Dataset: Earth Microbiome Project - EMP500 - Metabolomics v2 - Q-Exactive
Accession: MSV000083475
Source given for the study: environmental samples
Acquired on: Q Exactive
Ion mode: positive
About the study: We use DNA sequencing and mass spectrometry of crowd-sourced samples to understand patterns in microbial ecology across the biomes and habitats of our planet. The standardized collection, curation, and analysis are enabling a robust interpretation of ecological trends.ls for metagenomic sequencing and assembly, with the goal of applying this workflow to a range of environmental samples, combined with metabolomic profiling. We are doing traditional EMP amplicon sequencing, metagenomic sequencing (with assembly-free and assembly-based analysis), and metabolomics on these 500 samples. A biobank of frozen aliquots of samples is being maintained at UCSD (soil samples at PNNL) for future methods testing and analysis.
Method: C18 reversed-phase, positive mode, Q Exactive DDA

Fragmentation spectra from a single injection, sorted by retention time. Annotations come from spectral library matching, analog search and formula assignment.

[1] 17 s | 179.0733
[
ion at 179.0744, 9 (precursor)
ion at 148.9349, 3
ion at 117.0545, 100 (C5H9O3+ (C2H6S lost))
ion at 99.0439, 17 (C5H7O2+ (C2H8OS lost))
ion at 89.0232, 6 (C3H5O3+ (C4H10S lost))
ion at 87.0440, 4 (C4H7O2+ (C3H8OS lost))
ion at 75.0999, 3
ion at 75.0442, 11 (C3H7O2+ (C4H8OS lost))
ion at 74.0966, 6
ion at 71.0493, 8 (C4H7O+ (C3H8O2S lost))
ion at 71.0129, 4 (C3H3O2+ (C4H12OS lost))
ion at 63.0267, 4 (C2H7S+ (C5H8O3 lost))
ion at 57.0339, 25 (C3H5O+ (C4H10O2S lost))
ion at 55.0547, 34 (C4H7+ (C3H8O3S lost))
]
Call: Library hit: C[S+](C)CCC(O)CC(=O)[O-]; C7H14O3S; [M+H]+.

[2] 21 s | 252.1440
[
ion at 252.1439, 67 (precursor)
ion at 136.0617, 16
ion at 132.1018, 16 (C6H14NO2+ (C4H8O4 lost))
ion at 104.1069, 100 (C5H14NO+ (C5H8O5 lost))
ion at 86.0964, 3
ion at 60.0811, 3
]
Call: Tentative composition C10H22NO6+.

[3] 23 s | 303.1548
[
ion at 303.1546, 100 (precursor)
ion at 288.1320, 2
ion at 259.1285, 28 (C11H19N2O5+ (C2H4O lost))
ion at 244.1416, 9
ion at 226.1321, 2
ion at 200.1154, 10
ion at 199.1077, 3 (C9H15N2O3+ (C4H8O3 lost))
ion at 197.0918, 4 (C9H13N2O3+ (C4H10O3 lost))
ion at 187.0837, 3
ion at 186.0998, 13
ion at 183.1129, 4 (C9H15N2O2+ (C4H8O4 lost))
ion at 165.1022, 4 (C9H13N2O+ (C4H10O5 lost))
ion at 80.9479, 4
ion at 72.0809, 2 (C4H10N+)
]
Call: C13H23N2O6+; most likely C13H22N2O6 as [M+H]+. No structure assigned.
Candidates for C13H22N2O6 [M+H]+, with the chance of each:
- CN=C1CC(O)(CO)CC(NC(C(=O)O)C(C)O)=C1OC, p=38%
- COC1=C(NCC(C)O)CC(O)(CO)CC1=NCC(=O)O, p=14%
- Palythinol, COC1=C(NC(C)CO)CC(O)(CO)CC1=NCC(=O)O, p=10%
- other, p=38%

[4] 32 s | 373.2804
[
ion at 373.2809, 26 (precursor)
ion at 260.1964, 12 (C12H26N3O3+ (C6H11NO lost))
ion at 242.1852, 3 (C12H24N3O2+ (C6H13NO2 lost))
ion at 227.1759, 7 (C12H23N2O2+ (C6H14N2O2 lost))
ion at 199.1801, 31 (C11H23N2O+ (C7H14N2O3 lost))
ion at 147.1126, 55 (C6H15N2O2+)
ion at 130.0862, 33 (C6H12NO2+)
ion at 129.1020, 38 (C6H13N2O+)
ion at 101.1074, 3 (C5H13N2+)
ion at 86.0964, 100 (C5H12N+)
ion at 84.0808, 35 (C5H10N+)
ion at 84.0444, 3 (C4H6NO+)
ion at 72.0811, 6 (C4H10N+)
ion at 70.0654, 8 (C4H8N+)
]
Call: [M+H]+, C18H36N4O4, CCC(C)C(N)C(=O)NC(C(=O)NC(CCCCN)C(=O)O)C(C)CC, isoleucylisoleucyllysine [level 2] Isomers are not excluded.

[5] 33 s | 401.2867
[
ion at 401.2867, 100 (precursor)
ion at 271.1766, 11 (C12H23N4O3+ (C6H14N2O lost))
ion at 199.1803, 19 (C11H23N2O+)
ion at 175.1187, 77 (C6H15N4O2+)
ion at 158.0924, 14 (C6H12N3O2+)
ion at 156.1130, 10 (C7H14N3O+)
ion at 129.1021, 9 (C6H13N2O+)
ion at 116.0705, 13 (C5H10NO2+)
ion at 115.0863, 6 (C5H11N2O+)
ion at 86.0964, 68 (C5H12N+)
ion at 84.0808, 8 (C5H10N+)
ion at 72.0809, 6 (C4H10N+)
ion at 70.0654, 24 (C4H8N+)
ion at 60.0560, 11
]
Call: isoleucylleucylarginine, CCC(C)C(N)C(=O)NC(CC(C)C)C(=O)NC(CCCN=C(N)N)C(=O)O or a close isomer (C18H36N6O4, [M+H]+). Class: Polypeptides.
Candidates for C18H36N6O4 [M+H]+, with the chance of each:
- leucylleucylarginine, CC(C)CC(N)C(=O)NC(CC(C)C)C(=O)NC(CCCN=C(N)N)C(=O)O, p=30%
- isoleucylleucylarginine, CCC(C)C(N)C(=O)NC(CC(C)C)C(=O)NC(CCCN=C(N)N)C(=O)O, p=4%
- leucylisoleucylarginine, CCC(C)C(NC(=O)C(N)CC(C)C)C(=O)NC(CCCN=C(N)N)C(=O)O, p=3%
- other, p=63%

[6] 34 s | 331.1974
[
ion at 313.1865, 9 (C14H25N4O4+ (H2O lost))
ion at 242.1497, 13 (C11H20N3O3+ (C3H7NO2 lost))
ion at 225.1229, 9 (C11H17N2O3+ (C3H10N2O2 lost))
ion at 201.0867, 12 (C8H13N2O4+ (C6H14N2O lost))
ion at 200.1026, 18 (C8H14N3O3+ (C6H13NO2 lost))
ion at 197.1280, 21 (C10H17N2O2+ (C4H10N2O3 lost))
ion at 196.1441, 21 (C10H18N3O+ (C4H9NO4 lost))
ion at 131.1177, 16 (C6H15N2O+)
ion at 129.1020, 18 (C6H13N2O+)
ion at 90.0549, 20 (C3H8NO2+)
ion at 86.0964, 100 (C5H12N+)
ion at 84.0444, 11 (C4H6NO+)
ion at 83.0604, 9 (C4H7N2+)
ion at 72.0810, 9 (C4H10N+)
]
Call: C14H27N4O5+; most likely C14H26N4O5 as [M+H]+. No structure assigned.

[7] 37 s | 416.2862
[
ion at 416.2882, 65 (precursor)
ion at 260.1961, 22 (C12H26N3O3+ (C7H12N2O2 lost))
ion at 242.1858, 6 (C12H24N3O2+ (C7H14N2O3 lost))
ion at 171.1120, 7 (C8H15N2O2+)
ion at 157.0968, 14 (C7H13N2O2+)
ion at 147.1126, 46 (C6H15N2O2+)
ion at 143.1176, 9 (C7H15N2O+)
ion at 130.0861, 33 (C6H12NO2+)
ion at 129.1020, 100 (C6H13N2O+)
ion at 86.0964, 95 (C5H12N+)
ion at 84.0808, 41 (C5H10N+)
ion at 72.0810, 37 (C4H10N+)
ion at 70.0654, 13 (C4H8N+)
ion at 60.0446, 5 (C2H6NO+)
]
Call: C19H38N5O5+; most likely C19H37N5O5 as [M+H]+. No structure assigned.

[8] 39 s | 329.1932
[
ion at 329.1926, 100 (precursor)
ion at 232.1402, 50 (C8H18N5O3+ (C5H7NO lost))
ion at 214.1296, 25 (C8H16N5O2+ (C5H9NO2 lost))
ion at 197.1030, 80 (C8H13N4O2+ (C5H12N2O2 lost))
ion at 172.1082, 7 (C7H14N3O2+ (C6H11N3O2 lost))
ion at 155.0817, 8 (C7H11N2O2+ (C6H14N4O2 lost))
ion at 140.0815, 17 (C6H10N3O+ (C7H15N3O3 lost))
ion at 138.0660, 14 (C6H8N3O+ (C7H17N3O3 lost))
ion at 116.0704, 61 (C5H10NO2+)
ion at 115.0865, 16 (C5H11N2O+)
ion at 86.0962, 10 (C5H12N+)
ion at 84.0808, 10 (C5H10N+)
ion at 72.0809, 7 (C4H10N+)
ion at 70.0654, 39 (C4H8N+)
]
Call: C13H25N6O4+; most likely C13H24N6O4 as [M+H]+. No structure assigned.

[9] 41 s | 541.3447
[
ion at 541.3452, 100 (precursor)
ion at 444.2919, 17 (C19H38N7O5+ (C5H7NO lost))
ion at 255.1452, 9 (C11H19N4O3+)
ion at 213.1591, 21 (C11H21N2O2+)
ion at 197.1027, 14
ion at 185.1643, 56 (C10H21N2O+)
ion at 175.1192, 9 (C6H15N4O2+)
ion at 172.1078, 20 (C7H14N3O2+)
ion at 116.0705, 28 (C5H10NO2+)
ion at 115.0865, 22 (C5H11N2O+)
ion at 112.0867, 16 (C5H10N3+)
ion at 86.0965, 76 (C5H12N+)
ion at 72.0810, 31 (C4H10N+)
ion at 70.0653, 43 (C4H8N+)
]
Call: C24H45N8O6+; most likely C24H44N8O6 as [M+H]+. No structure assigned.

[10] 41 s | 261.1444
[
ion at 243.1333, 43 (C11H19N2O4+ (H2O lost))
ion at 229.0674, 5
ion at 225.1230, 5 (C11H17N2O3+ (2 H2O lost))
ion at 197.1280, 74 (C10H17N2O2+ (CH2O2 + H2O lost))
ion at 175.0449, 12
ion at 141.0656, 7 (C6H9N2O2+ (C5H12O3 lost))
ion at 132.1016, 70 (C6H14NO2+ (C5H7NO3 lost))
ion at 129.1016, 10 (C6H13N2O+ (C5H8O4 lost))
ion at 129.0657, 9 (C5H9N2O2+ (C6H12O3 lost))
ion at 102.0548, 16 (C4H8NO2+ (C7H13NO3 lost))
ion at 86.0964, 100 (C5H12N+ (C6H9NO5 lost))
ion at 84.0807, 15 (C5H10N+ (C6H11NO5 lost))
ion at 84.0443, 64 (C4H6NO+ (C7H15NO4 lost))
ion at 70.0652, 6 (C4H8N+ (C7H13NO5 lost))
]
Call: C11H21N2O5+; most likely C11H20N2O5 as [M+H]+. No structure assigned.
Candidates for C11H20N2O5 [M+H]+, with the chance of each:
- Glu-Leu, CC(C)CC(NC(=O)C(N)CCC(=O)O)C(=O)O, p=50%
- glutamylisoleucine, CCC(C)C(NC(=O)C(N)CCC(=O)O)C(=O)O, p=4%
- other, p=46%

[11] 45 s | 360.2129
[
ion at 261.1436, 5 (C11H21N2O5+ (C5H9NO lost))
ion at 239.1487, 7 (C10H23O6+ (C6H7N3 lost))
ion at 213.1593, 10 (C11H21N2O2+ (C5H9NO4 lost))
ion at 185.1645, 27 (C10H21N2O+ (C6H9NO5 lost))
ion at 148.0600, 6 (C5H10NO4+)
ion at 133.0856, 3
ion at 129.1019, 4 (C6H13N2O+)
ion at 122.0962, 100 (C8H12N+)
ion at 105.0697, 79 (C8H9+)
ion at 89.0595, 5 (C4H9O2+)
ion at 86.0964, 32 (C5H12N+)
ion at 84.0808, 3
ion at 72.0809, 23 (C4H10N+)
]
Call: C16H30N3O6+; most likely C16H29N3O6 as [M+H]+. No structure assigned.

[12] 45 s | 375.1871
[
ion at 244.0925, 66 (C9H14N3O5+ (C6H13NO2 lost))
ion at 243.1331, 25 (C11H19N2O4+ (C4H8N2O3 lost))
ion at 226.0819, 64 (C9H12N3O4+ (C6H15NO3 lost))
ion at 216.0976, 96 (C8H14N3O4+ (C7H13NO3 lost))
ion at 199.0708, 50 (C8H11N2O4+ (C7H16N2O3 lost))
ion at 185.0553, 31 (C7H9N2O4+ (C8H18N2O3 lost))
ion at 181.0604, 40 (C8H9N2O3+ (C7H18N2O4 lost))
ion at 171.0759, 26 (C7H11N2O3+)
ion at 157.0605, 29 (C6H9N2O3+)
ion at 132.1016, 30 (C6H14NO2+)
ion at 102.0548, 100 (C4H8NO2+)
ion at 87.0552, 60 (C3H7N2O+)
ion at 86.0964, 94 (C5H12N+)
ion at 84.0444, 57 (C4H6NO+)
]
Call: C15H27N4O7+; most likely C15H26N4O7 as [M+H]+. No structure assigned.
Candidates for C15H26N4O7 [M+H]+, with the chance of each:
- Asn-Glu-Ile, CCC(C)C(NC(=O)C(CCC(=O)O)NC(=O)C(N)CC(N)=O)C(=O)O, p=9%
- Asn-Glu-Leu, CC(C)CC(NC(=O)C(CCC(=O)O)NC(=O)C(N)CC(N)=O)C(=O)O, p=6%
- other, p=85%

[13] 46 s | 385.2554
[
ion at 385.2563, 100 (precursor)
ion at 288.2027, 12 (C12H26N5O3+ (C5H7NO lost))
ion at 270.1913, 14 (C12H24N5O2+ (C5H9NO2 lost))
ion at 253.1649, 12 (C12H21N4O2+ (C5H12N2O2 lost))
ion at 225.1708, 41 (C11H21N4O+ (C6H12N2O3 lost))
ion at 183.1485, 24 (C10H19N2O+)
ion at 175.1187, 19 (C6H15N4O2+)
ion at 157.1080, 17 (C6H13N4O+)
ion at 116.0702, 15 (C5H10NO2+)
ion at 112.0867, 20 (C5H10N3+)
ion at 86.0963, 27 (C5H12N+)
ion at 84.0808, 19 (C5H10N+)
ion at 70.0654, 60 (C4H8N+)
ion at 60.0561, 12
]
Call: C17H33N6O4+; most likely C17H32N6O4 as [M+H]+. No structure assigned.

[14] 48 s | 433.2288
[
ion at 326.1708, 16 (C15H24N3O5+ (C3H9NO3 lost))
ion at 243.1338, 13 (C11H19N2O4+ (C7H14N2O4 lost))
ion at 221.1130, 13 (C8H17N2O5+)
ion at 215.1389, 74 (C10H19N2O3+)
ion at 197.1279, 32 (C10H17N2O2+)
ion at 191.1023, 80 (C7H15N2O4+)
ion at 185.1647, 13 (C10H21N2O+)
ion at 173.0919, 16 (C7H13N2O3+)
ion at 129.0656, 20 (C5H9N2O2+)
ion at 102.0547, 17 (C4H8NO2+)
ion at 86.0964, 100 (C5H12N+)
ion at 84.0444, 20 (C4H6NO+)
ion at 74.0602, 93 (C3H8NO+)
ion at 72.0810, 24 (C4H10N+)
]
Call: C18H33N4O8+; most likely C18H32N4O8 as [M+H]+. No structure assigned.

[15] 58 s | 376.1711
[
ion at 261.1256, 21
ion at 245.0766, 39 (C9H13N2O6+ (C6H13NO2 lost))
ion at 233.1275, 20 (C13H17N2O2+ (C2H9NO6 lost))
ion at 217.0821, 65 (C8H13N2O5+ (C7H13NO3 lost))
ion at 213.1236, 36 (C10H17N2O3+ (C5H9NO5 lost))
ion at 199.0706, 23 (C8H11N2O4+ (C7H15NO4 lost))
ion at 181.0605, 46 (C8H9N2O3+ (C7H17NO5 lost))
ion at 180.1017, 44 (C10H14NO2+ (C5H12N2O6 lost))
ion at 136.0755, 29 (C8H10NO+)
ion at 132.1020, 35 (C6H14NO2+)
ion at 102.0548, 36 (C4H8NO2+)
ion at 86.0965, 100 (C5H12N+)
ion at 84.0444, 26 (C4H6NO+)
ion at 70.0654, 76 (C4H8N+)
]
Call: C15H26N3O8+; most likely C15H25N3O8 as [M+H]+. No structure assigned.

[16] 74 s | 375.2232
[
ion at 201.1232, 35 (C9H17N2O3+ (C7H14N2O3 lost))
ion at 175.1076, 43 (C7H15N2O3+)
ion at 173.1284, 100 (C8H17N2O2+)
ion at 173.0924, 7 (C7H13N2O3+)
ion at 159.1132, 7 (C7H15N2O2+)
ion at 147.1127, 8 (C6H15N2O2+)
ion at 130.0865, 7 (C6H12NO2+)
ion at 129.1022, 19 (C6H13N2O+)
ion at 87.0553, 9 (C3H7N2O+)
ion at 86.0964, 41 (C5H12N+)
ion at 84.0807, 15 (C5H10N+)
ion at 74.0602, 6 (C3H8NO+)
ion at 72.0810, 72 (C4H10N+)
ion at 70.0653, 9 (C4H8N+)
]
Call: C16H31N4O6+; most likely C16H30N4O6 as [M+H]+. No structure assigned.

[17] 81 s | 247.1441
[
ion at 247.1450, 51 (precursor)
ion at 188.0702, 100 (C11H10NO2+ (C3H9N lost))
ion at 146.0599, 45 (C9H8NO+ (C5H11NO lost))
ion at 144.0810, 10 (C10H10N+ (C4H9NO2 lost))
ion at 136.0755, 4 (C8H10NO+ (C6H9NO lost))
ion at 120.0807, 14 (C8H10N+ (C6H9NO2 lost))
ion at 120.0569, 77 (C8H8O+•)
ion at 92.0622, 4
ion at 91.0541, 8 (C7H7+ (C7H12N2O2 lost))
ion at 86.0965, 13 (C5H12N+ (C9H7NO2 lost))
ion at 84.0806, 8 (C5H10N+ (C9H9NO2 lost))
ion at 72.0811, 15 (C4H10N+ (C10H9NO2 lost))
ion at 70.0652, 6 (C4H8N+ (C10H11NO2 lost))
ion at 60.0812, 50 (C3H10N+ (C11H9NO2 lost))
]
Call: The ion is C14H19N2O2+.

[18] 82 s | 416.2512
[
ion at 228.1337, 26 (C10H18N3O3+ (C8H16N2O3 lost))
ion at 211.1064, 8
ion at 186.0872, 10 (C7H12N3O3+)
ion at 183.1125, 12 (C9H15N2O2+)
ion at 182.1284, 8 (C9H16N3O+)
ion at 158.0923, 8 (C6H12N3O2+)
ion at 147.0762, 10 (C5H11N2O3+)
ion at 143.1180, 6 (C7H15N2O+)
ion at 129.1021, 42 (C6H13N2O+)
ion at 118.0865, 8 (C5H12NO2+)
ion at 86.0965, 100 (C5H12N+)
ion at 84.0808, 29 (C5H10N+)
ion at 72.0810, 26 (C4H10N+)
ion at 70.0653, 9 (C4H8N+)
]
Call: C18H34N5O6+; most likely C18H33N5O6 as [M+H]+. No structure assigned. Class: Polypeptides.

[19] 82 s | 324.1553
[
ion at 235.1192, 46 (C13H17NO3+•)
ion at 227.1139, 42
ion at 223.1084, 29 (C11H15N2O3+ (C4H7NO2 lost))
ion at 177.1020, 18 (C10H13N2O+ (C5H9NO4 lost))
ion at 166.0861, 100 (C9H12NO2+ (C6H10N2O3 lost))
ion at 166.0612, 23 (C7H8N3O2+ (C8H14O3 lost))
ion at 159.0763, 51 (C6H11N2O3+ (C9H11NO2 lost))
ion at 131.0813, 83 (C5H11N2O2+ (C10H11NO3 lost))
ion at 120.0808, 74 (C8H10N+)
ion at 110.0711, 59 (C5H8N3+)
ion at 86.0964, 31 (C5H12N+)
ion at 84.0808, 20 (C5H10N+)
ion at 74.0602, 37 (C3H8NO+)
ion at 70.0654, 46 (C4H8N+)
]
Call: C15H22N3O5+; most likely C15H21N3O5 as [M+H]+. No structure assigned.
Candidates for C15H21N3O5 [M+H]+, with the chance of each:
- Ala-Ser-Phe, CC(N)C(=O)NC(CO)C(=O)NC(Cc1ccccc1)C(=O)O, p=22%
- Gly-Thr-Phe, CC(O)C(NC(=O)CN)C(=O)NC(Cc1ccccc1)C(=O)O, p=3%
- other, p=75%

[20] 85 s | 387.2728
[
ion at 387.2702, 92 (precursor)
ion at 288.2031, 16 (C12H26N5O3+ (C5H9NO lost))
ion at 274.1872, 71 (C11H24N5O3+ (C6H11NO lost))
ion at 239.1506, 25 (C11H19N4O2+ (C6H16N2O2 lost))
ion at 199.1436, 24 (C10H19N2O2+ (C7H16N4O2 lost))
ion at 189.1229, 24 (C8H17N2O3+ (C9H18N4O lost))
ion at 175.1190, 28 (C6H15N4O2+)
ion at 171.1490, 21 (C9H19N2O+)
ion at 171.1125, 19 (C8H15N2O2+)
ion at 158.0924, 11 (C6H12N3O2+)
ion at 129.1021, 20 (C6H13N2O+)
ion at 86.0965, 38 (C5H12N+)
ion at 72.0810, 100 (C4H10N+)
ion at 70.0654, 97 (C4H8N+)
]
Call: C17H35N6O4+; most likely C17H34N6O4 as [M+H]+. No structure assigned. Class: Polypeptides.

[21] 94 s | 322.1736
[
ion at 322.1732, 100 (precursor)
ion at 319.0706, 4
ion at 225.1206, 74 (C9H18N2NaO3+ (C5H7NO lost))
ion at 206.8993, 4
ion at 138.0524, 27 (C5H9NNaO2+ (C9H16N2O2 lost))
ion at 137.8728, 4
ion at 129.1021, 7 (C6H13N2O+ (C8H12NNaO3 lost))
ion at 120.0803, 6 (C8H10N+)
ion at 86.0965, 16 (C5H12N+)
ion at 84.0809, 13 (C5H10N+)
ion at 84.0445, 4 (C4H6NO+)
ion at 74.0602, 3 (C3H8NO+)
ion at 72.0809, 8 (C4H10N+)
ion at 70.0654, 7 (C4H8N+)
]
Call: C14H25N3NaO4+; most likely C14H25N3O4 as [M+Na]+. No structure assigned.
Candidates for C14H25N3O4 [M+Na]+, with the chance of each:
- Ala-Leu-Pro, CC(C)CC(NC(=O)C(C)N)C(=O)N1CCCC1C(=O)O, p=7%
- Ala-Ile-Pro, CCC(C)C(NC(=O)C(C)N)C(=O)N1CCCC1C(=O)O, p=5%
- other, p=88%

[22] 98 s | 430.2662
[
ion at 313.1865, 6 (C14H25N4O4+ (C5H11NO2 lost))
ion at 260.1960, 4 (C12H26N3O3+ (C7H10N2O3 lost))
ion at 242.1496, 26 (C11H20N3O3+ (C8H16N2O3 lost))
ion at 225.1235, 11 (C11H17N2O3+)
ion at 208.0972, 4 (C11H14NO3+)
ion at 147.1129, 6 (C6H15N2O2+)
ion at 143.1182, 6 (C7H15N2O+)
ion at 131.1177, 18 (C6H15N2O+)
ion at 129.1020, 21 (C6H13N2O+)
ion at 118.0860, 7 (C5H12NO2+)
ion at 86.0964, 100 (C5H12N+)
ion at 84.0808, 13 (C5H10N+)
ion at 72.0810, 9 (C4H10N+)
ion at 70.0652, 4
]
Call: C19H36N5O6+; most likely C19H35N5O6 as [M+H]+. No structure assigned. Class: Carboxylic acids and derivatives.
Candidates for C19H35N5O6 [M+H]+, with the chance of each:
- CC(C)CC(N)C(=O)NC(CCC(N)=O)C(=O)NC(C)C(=O)NC(C(=O)O)C(C)C, p=24%
- CCC(C)C(N)C(=O)NC(CCC(N)=O)C(=O)NC(C)C(=O)NC(C(=O)O)C(C)C (in silico), p=15%
- other, p=61%

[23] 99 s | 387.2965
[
ion at 387.2972, 76 (precursor)
ion at 274.2127, 18 (C13H28N3O3+ (C6H11NO lost))
ion at 256.2016, 19 (C13H26N3O2+ (C6H13NO2 lost))
ion at 229.1548, 8 (C11H21N2O3+ (C8H18N2O lost))
ion at 197.1647, 27 (C11H21N2O+ (C8H18N2O3 lost))
ion at 143.1176, 41 (C7H15N2O+)
ion at 141.1023, 9 (C7H13N2O+)
ion at 129.1019, 17 (C6H13N2O+)
ion at 115.1228, 24 (C6H15N2+)
ion at 98.0963, 92 (C6H12N+)
ion at 86.0965, 41 (C5H12N+)
ion at 84.0809, 100 (C5H10N+)
ion at 72.0810, 15 (C4H10N+)
ion at 70.0654, 55 (C4H8N+)
]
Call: C19H39N4O4+; most likely C19H38N4O4 as [M+H]+. No structure assigned.

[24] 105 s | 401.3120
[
ion at 401.3120, 65 (precursor)
ion at 288.2278, 13 (C14H30N3O3+ (C6H11NO lost))
ion at 270.2169, 6 (C14H28N3O2+ (C6H13NO2 lost))
ion at 242.2227, 14 (C13H28N3O+ (C7H13NO3 lost))
ion at 225.1592, 3
ion at 197.1644, 25 (C11H21N2O+)
ion at 181.1696, 5 (C11H21N2+)
ion at 175.1438, 4 (C8H19N2O2+)
ion at 169.1331, 3
ion at 129.1384, 17 (C7H17N2+)
ion at 102.0911, 3
ion at 86.0964, 8 (C5H12N+)
ion at 84.0808, 100 (C5H10N+)
ion at 70.0654, 5 (C4H8N+)
]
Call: C20H41N4O4+; most likely C20H40N4O4 as [M+H]+. No structure assigned.

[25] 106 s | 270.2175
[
ion at 270.2172, 12 (precursor)
ion at 242.2220, 49 (C13H28N3O+ (CO lost))
ion at 242.1973, 7
ion at 197.1645, 46 (C11H21N2O+ (C3H7NO lost))
ion at 181.1690, 11 (C11H21N2+ (C3H7NO2 lost))
ion at 157.1084, 6
ion at 155.1178, 8 (C8H15N2O+ (C6H13NO lost))
ion at 152.1426, 15 (C10H18N+ (C4H10N2O2 lost))
ion at 129.1384, 31 (C7H17N2+ (C7H11NO2 lost))
ion at 126.1274, 5 (C8H16N+ (C6H12N2O2 lost))
ion at 86.0963, 19 (C5H12N+ (C9H16N2O2 lost))
ion at 84.0808, 100 (C5H10N+ (C9H18N2O2 lost))
ion at 70.0655, 9 (C4H8N+)
ion at 58.0655, 7 (C3H8N+)
]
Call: Tentative composition C14H28N3O2+.

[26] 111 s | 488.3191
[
ion at 488.3190, 100 (precursor)
ion at 471.2912, 13 (C21H39N6O6+ (NH3 lost))
ion at 375.2343, 25 (C15H31N6O5+ (C6H11NO lost))
ion at 228.1805, 10
ion at 211.1551, 73 (C10H19N4O+)
ion at 197.1283, 11 (C10H17N2O2+)
ion at 169.1335, 26 (C9H17N2O+)
ion at 157.1082, 15 (C6H13N4O+)
ion at 129.1018, 11 (C6H13N2O+)
ion at 112.0867, 25 (C5H10N3+)
ion at 86.0965, 22 (C5H12N+)
ion at 72.0809, 25 (C4H10N+)
ion at 70.0654, 63 (C4H8N+)
ion at 60.0559, 10
]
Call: C21H42N7O6+; most likely C21H41N7O6 as [M+H]+. No structure assigned.

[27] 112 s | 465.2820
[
ion at 447.2698, 49 (C22H35N6O4+ (H2O lost))
ion at 415.1181, 8
ion at 328.2235, 16 (C16H30N3O4+ (C6H7N3O lost))
ion at 316.1756, 43 (C16H22N5O2+ (C6H15NO3 lost))
ion at 288.1812, 12
ion at 235.1190, 75 (C11H15N4O2+)
ion at 197.1291, 31 (C10H17N2O2+)
ion at 169.1332, 56 (C9H17N2O+)
ion at 157.1680, 7
ion at 110.0711, 100 (C5H8N3+)
ion at 86.0965, 17 (C5H12N+)
ion at 84.0806, 9 (C5H10N+)
ion at 72.0809, 21 (C4H10N+)
ion at 70.0653, 72 (C4H8N+)
]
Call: C22H37N6O5+; most likely C22H36N6O5 as [M+H]+. No structure assigned. Class: Polypeptides.

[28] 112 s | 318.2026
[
ion at 201.1233, 17 (C9H17N2O3+ (C5H11NO2 lost))
ion at 173.1282, 100 (C8H17N2O2+ (C6H11NO3 lost))
ion at 159.1127, 13 (C7H15N2O2+ (C7H13NO3 lost))
ion at 129.1019, 10 (C6H13N2O+ (C8H15NO4 lost))
ion at 128.1069, 9 (C7H14NO+ (C7H14N2O4 lost))
ion at 120.0807, 5 (C8H10N+ (C6H18N2O5 lost))
ion at 119.8388, 3
ion at 87.0553, 12 (C3H7N2O+)
ion at 86.0964, 43 (C5H12N+)
ion at 84.0810, 15 (C5H10N+)
ion at 72.0810, 12 (C4H10N+)
ion at 70.0654, 6 (C4H8N+)
ion at 69.0702, 3
ion at 60.0448, 10 (C2H6NO+)
]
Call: C14H28N3O5+; most likely C14H27N3O5 as [M+H]+. No structure assigned.
Candidates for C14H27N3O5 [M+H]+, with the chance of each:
- Ser-Ile-Val, CCC(C)C(NC(=O)C(N)CO)C(=O)NC(C(=O)O)C(C)C, p=35%
- Ser-Leu-Val, CC(C)CC(NC(=O)C(N)CO)C(=O)NC(C(=O)O)C(C)C, p=11%
- other, p=54%

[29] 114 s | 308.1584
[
ion at 308.1579, 100 (precursor)
ion at 222.1278, 4
ion at 211.1050, 73 (C8H16N2NaO3+ (C5H7NO lost))
ion at 141.1021, 5 (C7H13N2O+ (C6H10NNaO3 lost))
ion at 138.0524, 17 (C5H9NNaO2+ (C8H14N2O2 lost))
ion at 129.1020, 15 (C6H13N2O+ (C7H10NNaO3 lost))
ion at 120.0809, 4 (C8H10N+ (C5H13N2NaO4 lost))
ion at 110.0711, 6 (C5H8N3+ (C8H15NaO4 lost))
ion at 86.0964, 88 (C5H12N+)
ion at 84.0808, 22 (C5H10N+)
ion at 84.0443, 4 (C4H6NO+)
ion at 72.0810, 16 (C4H10N+)
ion at 70.0654, 47 (C4H8N+)
ion at 69.0701, 10 (C5H9+)
]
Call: C13H23N3NaO4+; most likely C13H23N3O4 as [M+Na]+. No structure assigned.

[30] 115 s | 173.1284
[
ion at 173.1286, 28 (precursor)
ion at 128.1068, 50 (C7H14NO+ (CH3NO lost))
ion at 110.0964, 7 (C7H12N+ (CH5NO2 lost))
ion at 101.0707, 5 (C4H9N2O+ (C4H8O lost))
ion at 100.1120, 4
ion at 87.0552, 44 (C3H7N2O+ (C5H10O lost))
ion at 86.0964, 100 (C5H12N+ (C3H5NO2 lost))
ion at 84.0444, 4
ion at 72.0809, 4 (C4H10N+ (C4H7NO2 lost))
ion at 70.0653, 20 (C4H8N+ (C4H9NO2 lost))
ion at 70.0290, 4 (C3H4NO+ (C5H13NO lost))
ion at 69.0701, 10 (C5H9+ (C3H8N2O2 lost))
ion at 60.0448, 40 (C2H6NO+ (C6H11NO lost))
ion at 56.0499, 4
]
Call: The ion is C8H17N2O2+.

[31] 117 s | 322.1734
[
ion at 322.1728, 100 (precursor)
ion at 305.1610, 7
ion at 225.1206, 61 (C9H18N2NaO3+ (C5H7NO lost))
ion at 175.1182, 13
ion at 138.0520, 29 (C5H9NNaO2+ (C9H16N2O2 lost))
ion at 129.1018, 17 (C6H13N2O+ (C8H12NNaO3 lost))
ion at 120.0801, 12 (C8H10N+)
ion at 112.0865, 6 (C5H10N3+)
ion at 110.0708, 7 (C5H8N3+)
ion at 86.0964, 22 (C5H12N+)
ion at 84.0804, 12 (C5H10N+)
ion at 72.0807, 10 (C4H10N+)
ion at 70.0654, 31 (C4H8N+)
ion at 60.0558, 5
]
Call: C14H25N3NaO4+; most likely C14H25N3O4 as [M+Na]+. No structure assigned. This ion alone may not settle the call.

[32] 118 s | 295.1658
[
ion at 295.1649, 4 (precursor)
ion at 173.1281, 4 (C8H17N2O2+ (C7H6O2 lost))
ion at 147.1124, 4
ion at 136.0755, 100 (C8H10NO+ (C7H13NO3 lost))
ion at 132.1013, 3
ion at 130.0862, 3
ion at 129.1020, 5 (C6H13N2O+ (C9H10O3 lost))
ion at 120.0807, 3
ion at 119.0490, 8 (C8H7O+ (C7H16N2O3 lost))
ion at 91.0541, 4
ion at 86.0964, 19 (C5H12N+)
ion at 84.0808, 12 (C5H10N+)
ion at 72.0809, 3
ion at 70.0654, 4
]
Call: H-Tyr-Ile-OH, CCC(C)C(NC(=O)C(N)Cc1ccc(O)cc1)C(=O)O or a close isomer (C15H22N2O4, [M+H]+).
Candidates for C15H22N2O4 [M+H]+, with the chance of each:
- H-Tyr-Ile-OH, CCC(C)C(NC(=O)C(N)Cc1ccc(O)cc1)C(=O)O, p=16%
- H-Tyr-Leu-OH, CC(C)CC(NC(=O)C(N)Cc1ccc(O)cc1)C(=O)O, p=9%
- other, p=75%

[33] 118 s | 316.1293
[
ion at 270.1233, 8 (C15H16N3O2+ (CH2O2 lost))
ion at 188.0705, 18 (C11H10NO2+ (C5H8N2O2 lost))
ion at 173.1284, 6
ion at 130.0650, 10 (C9H8N+ (C7H10N2O4 lost))
ion at 129.1021, 7 (C6H13N2O+ (C10H5NO3 lost))
ion at 123.1166, 22
ion at 116.0704, 8 (C5H10NO2+)
ion at 102.0912, 100 (C5H12NO+)
ion at 86.0964, 21 (C5H12N+)
ion at 84.0807, 11 (C5H10N+)
ion at 84.0446, 5 (C4H6NO+)
ion at 81.0699, 7 (C6H9+)
ion at 72.0810, 7 (C4H10N+)
ion at 70.0654, 5 (C4H8N+)
]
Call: Tentative composition C16H18N3O4+.
Candidates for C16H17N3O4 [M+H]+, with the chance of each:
- PyroGlu-Trp, O=C1CCC(C(=O)NC(Cc2c[nH]c3ccccc23)C(=O)O)N1, p=41%
- other, p=59%
